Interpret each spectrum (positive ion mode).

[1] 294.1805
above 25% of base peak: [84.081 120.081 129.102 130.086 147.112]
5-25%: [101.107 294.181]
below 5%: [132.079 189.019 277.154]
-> The ion is C15H24N3O3+. Class: Carboxylic acids and derivatives.
Peak assignments: 84.081 = C5H10N+; 101.107 = C5H13N2+; 120.081 = C8H10N+; 129.102 = C6H13N2O+; 130.086 = C6H12NO2+; 147.112 = C6H15N2O2+; 294.181 = precursor

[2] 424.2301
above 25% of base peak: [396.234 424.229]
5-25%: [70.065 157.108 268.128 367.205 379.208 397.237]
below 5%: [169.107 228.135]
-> C18H30N7O5+; most likely C18H29N7O5 as [M+H]+. No structure assigned. Class: Carboxylic acids and derivatives.
Peak assignments: 70.065 = C4H8N+; 157.108 = C6H13N4O+; 228.135 = C10H18N3O3+; 268.128 = C12H18N3O4+; 379.208 = C17H27N6O4+ (CH3NO lost); 396.234 = C17H30N7O4+ (CO lost); 424.229 = precursor
Possible structures for C18H29N7O5 [M+H]+ (probability): N=C(N)NCCCC1NC(=O)C2CCCN2C(=O)C2CC(O)CN2C(=O)CNC1=O (in silico), p=0.18; N=C(N)NCCCC1NC(=O)C2CC(O)CN2C(=O)CNC(=O)C2CCCN2C1=O (in silico), p=0.04; something else, p=0.78

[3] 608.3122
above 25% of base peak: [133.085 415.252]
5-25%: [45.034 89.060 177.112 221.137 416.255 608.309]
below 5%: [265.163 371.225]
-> C24H50NO16+; most likely C24H46O16 as [M+NH4]+. No structure assigned. Class: Organooxygen compounds.
Peak assignments: 45.034 = C2H5O+; 89.060 = C4H9O2+; 133.085 = C6H13O3+; 177.112 = C8H17O4+; 221.137 = C10H21O5+; 415.252 = C18H39O10+; 608.309 = precursor
Possible structures for C24H46O16 [M+NH4]+ (probability): O=C(O)C1OC(OCCOCCOCCOCCOCCOCCOCCOCCOCCO)C(O)C(O)C1O (in silico), p=0.18; something else, p=0.82

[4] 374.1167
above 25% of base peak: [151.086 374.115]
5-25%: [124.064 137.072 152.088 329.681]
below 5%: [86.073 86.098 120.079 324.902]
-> C18H20N3O4S+; most likely C18H19N3O4S as [M+H]+. No structure assigned. Class: Phenol ethers.
Peak assignments: 151.086 = C8H11N2O+; 374.115 = precursor
Possible structures for C18H19N3O4S [M+H]+ (probability): CN(CCOc1ccc(CC2SC(=O)NC2=O)cc1)c1ccc(O)cn1, p=0.34; COc1cccnc1NCCOc1ccc(CC2SC(=O)NC2=O)cc1 (in silico), p=0.03; COc1ccc(NCCOc2ccc(CC3SC(=O)NC3=O)cc2)nc1 (in silico), p=0.03; something else, p=0.60

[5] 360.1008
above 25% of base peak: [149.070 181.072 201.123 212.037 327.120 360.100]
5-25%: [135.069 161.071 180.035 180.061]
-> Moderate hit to Omeprazole sulfide 5-carboxylic acid, COc1ccc2[nH]c(SCc3ncc(C(=O)O)c(OC)c3C)nc2c1; C17H17N3O4S as [M+H]+. The formula is firmer than the structure. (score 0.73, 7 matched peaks).
Peak assignments: 149.070 = C8H9N2O+; 161.071 = C9H9N2O+; 181.072 = C9H11NO3+•; 212.037 = C9H10NO3S+; 327.120 = C17H17N3O4+•; 360.100 = precursor

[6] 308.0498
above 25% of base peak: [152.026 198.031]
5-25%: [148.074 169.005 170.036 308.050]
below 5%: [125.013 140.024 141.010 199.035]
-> Clopidogrel carboxylic acid, C15H14ClNO2S, [M+H]+, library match (level 2). SMILES O=C(O)C(c1ccccc1Cl)N1CCc2sccc2C1. Compound class: Carboxylic acids and derivatives. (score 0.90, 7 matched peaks).
Peak assignments: 141.010 = C7H6ClO+; 152.026 = C8H7ClN+; 169.005 = C8H6ClO2+ (piece *C(C(=O)O)c1ccccc1Cl); 170.036 = C8H9ClNO+; 198.031 = C9H9ClNO2+; 308.050 = precursor

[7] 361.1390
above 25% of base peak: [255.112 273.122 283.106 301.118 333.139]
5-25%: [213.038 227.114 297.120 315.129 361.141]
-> C18H21N2O6+; most likely C18H20N2O6 as [M+H]+. No structure assigned.
Peak assignments: 213.038 = C9H9O6+; 227.114 = C11H17NO4+•; 255.112 = C15H15N2O2+; 273.122 = C15H17N2O3+ (C3H4O3 lost); 283.106 = C16H15N2O3+ (C2H6O3 lost); 297.120 = C14H19NO6+•; 301.118 = C16H17N2O4+ (C2H4O2 lost); 361.141 = precursor
Possible structures for C18H20N2O6 [M+H]+ (probability): CC1=C(CCC(=O)O)C(=Cc2[nH]c(C=O)c(C)c2CCC(=O)O)NC1=O (in silico), p=0.09; Cc1c(-c2[nH]c(C=O)c(CCC(=O)O)c2C)[nH]c(C=O)c1CCC(=O)O (in silico), p=0.03; Cc1c(C=O)[nH]c(-c2[nH]c(C=O)c(C)c2CCC(=O)O)c1CCC(=O)O (in silico), p=0.03; something else, p=0.85

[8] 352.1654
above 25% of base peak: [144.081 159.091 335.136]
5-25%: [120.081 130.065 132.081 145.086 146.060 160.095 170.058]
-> Trp-Phe, NC(Cc1c[nH]c2ccccc12)C(=O)NC(Cc1ccccc1)C(=O)O or a close isomer (C20H21N3O3, [M+H]+). Class: Carboxylic acids and derivatives.
Peak assignments: 120.081 = C8H10N+; 130.065 = C9H8N+; 132.081 = C9H10N+; 144.081 = C10H10N+; 146.060 = C9H8NO+; 159.091 = C10H11N2+
Possible structures for C20H21N3O3 [M+H]+ (probability): Trp-Phe, NC(Cc1c[nH]c2ccccc12)C(=O)NC(Cc1ccccc1)C(=O)O, p=0.91; something else, p=0.09

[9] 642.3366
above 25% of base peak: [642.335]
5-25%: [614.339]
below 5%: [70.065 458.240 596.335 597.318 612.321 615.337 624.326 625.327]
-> Level 4: C36H41F2N7O2 | [M+H]+.
Peak assignments: 70.065 = C4H8N+; 458.240 = C29H30F2N3+; 612.321 = C35H40F2N7O+ (CH2O lost); 614.339 = C35H42F2N7O+ (CO lost); 624.326 = C36H40F2N7O+ (H2O lost); 642.335 = precursor

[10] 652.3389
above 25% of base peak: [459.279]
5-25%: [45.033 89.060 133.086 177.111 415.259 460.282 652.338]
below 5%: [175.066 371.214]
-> C26H54NO17+; most likely C26H50O17 as [M+NH4]+. No structure assigned.
Peak assignments: 45.033 = C2H5O+; 89.060 = C4H9O2+; 133.086 = C6H13O3+; 177.111 = C8H17O4+; 459.279 = C20H43O11+; 652.338 = precursor
Possible structures for C26H50O17 [M+NH4]+ (probability): O=C(O)C1OC(OCCOCCOCCOCCOCCOCCOCCOCCOCCOCCO)C(O)C(O)C1O (in silico), p=0.18; something else, p=0.82

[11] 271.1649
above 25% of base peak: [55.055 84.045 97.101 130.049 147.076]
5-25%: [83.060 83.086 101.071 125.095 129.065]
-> C13H23N2O4+; most likely C13H22N2O4 as [M+H]+. No structure assigned. Class: Carboxylic acids and derivatives.
Peak assignments: 55.055 = C4H7+; 83.060 = C4H7N2+; 83.086 = C6H11+; 84.045 = C4H6NO+; 97.101 = C7H13+; 101.071 = C4H9N2O+; 125.095 = C8H13O+; 129.065 = C5H9N2O2+; 130.049 = C5H8NO3+; 147.076 = C5H11N2O3+

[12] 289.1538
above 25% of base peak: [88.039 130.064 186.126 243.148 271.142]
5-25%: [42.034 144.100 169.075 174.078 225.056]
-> C16H21N2O3+; most likely C16H20N2O3 as [M+H]+. No structure assigned.
Peak assignments: 42.034 = C2H4N+; 88.039 = C3H6NO2+; 130.064 = C9H8N+; 169.075 = C11H9N2+; 243.148 = C15H19N2O+ (CH2O2 lost); 271.142 = C16H19N2O2+ (H2O lost)
Possible structures for C16H20N2O3 [M+H]+ (probability): CC(C)CC(NCC(=O)c1c[nH]c2ccccc12)C(=O)O (in silico), p=0.17; something else, p=0.83

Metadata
Organism: Homo sapiens
MS platform: 6545 Q-TOF LC/MS
Project: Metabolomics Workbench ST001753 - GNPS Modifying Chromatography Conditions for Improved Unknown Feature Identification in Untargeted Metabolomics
Tags: GNPS
